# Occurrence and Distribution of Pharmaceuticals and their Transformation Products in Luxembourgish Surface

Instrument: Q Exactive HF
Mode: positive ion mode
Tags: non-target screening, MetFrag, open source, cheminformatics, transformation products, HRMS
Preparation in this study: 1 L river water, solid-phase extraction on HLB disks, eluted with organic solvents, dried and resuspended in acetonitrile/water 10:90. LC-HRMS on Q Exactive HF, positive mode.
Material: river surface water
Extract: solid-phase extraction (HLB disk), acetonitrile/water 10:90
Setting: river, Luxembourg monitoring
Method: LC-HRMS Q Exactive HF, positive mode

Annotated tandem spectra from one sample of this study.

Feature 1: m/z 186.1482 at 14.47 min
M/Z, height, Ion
85.1009, 2549, C6H13+
93.0697, 2177, C7H9+ (loss of C3H11NO2)
102.1274, 5409, C6H16N+ (loss of C4H4O2)
107.0851, 1618, C8H11+ (loss of C2H9NO2)
122.1045, 1344, 
123.1167, 1200, C9H15+ (loss of CH5NO2)
126.0912, 6976, C7H12NO+ (loss of C3H8O)
127.9711, 1236, 
133.1006, 1598, C10H13+ (loss of 2 H2O + NH3)
138.0911, 1280, C8H12NO+ (loss of C2H8O)
144.1378, 10000, C8H18NO+ (loss of C2H2O)
154.1225, 2010, C9H16NO+ (loss of CH4O)
158.0813, 1509, 
158.0960, 1601, 
158.1037, 1448, 
168.1017, 1334, 
186.1480, 8259, C10H20NO2+ precursor
-> Ion C10H20NO2+, likely [M+H]+ of C10H19NO2; structure open. (p = 0.91).
Candidates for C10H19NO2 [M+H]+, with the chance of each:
7% Atagabalin, CC1CC(CN)(CC(=O)O)CC1C
3% N-hexyl-4-oxobutanamide, CCCCCCNC(=O)CCC=O
90% none of these

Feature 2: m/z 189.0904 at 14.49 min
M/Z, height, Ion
102.0548, 410, 
105.0697, 419, C8H9+ (loss of C4H4O2)
119.0854, 433, C9H11+ (loss of C3H2O2)
129.0696, 183, C10H9+ (loss of C2H4O2)
131.0851, 219, C10H11+ (loss of C2H2O2)
133.0281, 182, C8H5O2+ (loss of C4H8)
133.0646, 244, C9H9O+ (loss of C3H4O)
133.1009, 380, C10H13+ (loss of C2O2)
143.0853, 969, C11H11+ (loss of CH2O2)
145.1009, 798, C11H13+ (loss of CO2)
147.0439, 256, C9H7O2+ (loss of C3H6)
147.0801, 638, C10H11O+ (loss of C2H2O)
147.1166, 512, 
161.0957, 1880, C11H13O+ (loss of CO)
161.1321, 325, 
171.0800, 2025, C12H11O+ (loss of H2O)
171.1165, 667, 
189.0907, 10000, C12H13O2+ precursor
-> Composition C12H13O2+; not identified further. (p = 0.99)

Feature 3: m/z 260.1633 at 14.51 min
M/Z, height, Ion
56.0495, 329, C3H6N+
58.0652, 712, C3H8N+
60.0807, 77, 
72.0806, 1014, C4H10N+
74.0598, 904, C3H8NO+
86.0963, 567, C5H12N+
98.0962, 1137, C6H12N+
116.1067, 3003, C6H14NO+
132.1015, 93, 
141.0694, 83, 
155.0852, 162, C12H11+
157.0644, 741, C11H9O+
183.0800, 1951, C13H11O+ (loss of C3H11NO)
208.8443, 99, 
218.1168, 501, C13H16NO2+ (loss of C3H6)
242.1165, 119, 
242.1530, 70, 
260.1636, 10000, C16H22NO2+ precursor
-> Ion C16H22NO2+, likely [M+H]+ of C16H21NO2; structure open. Class: Naphthalenes. (p = 1.00)
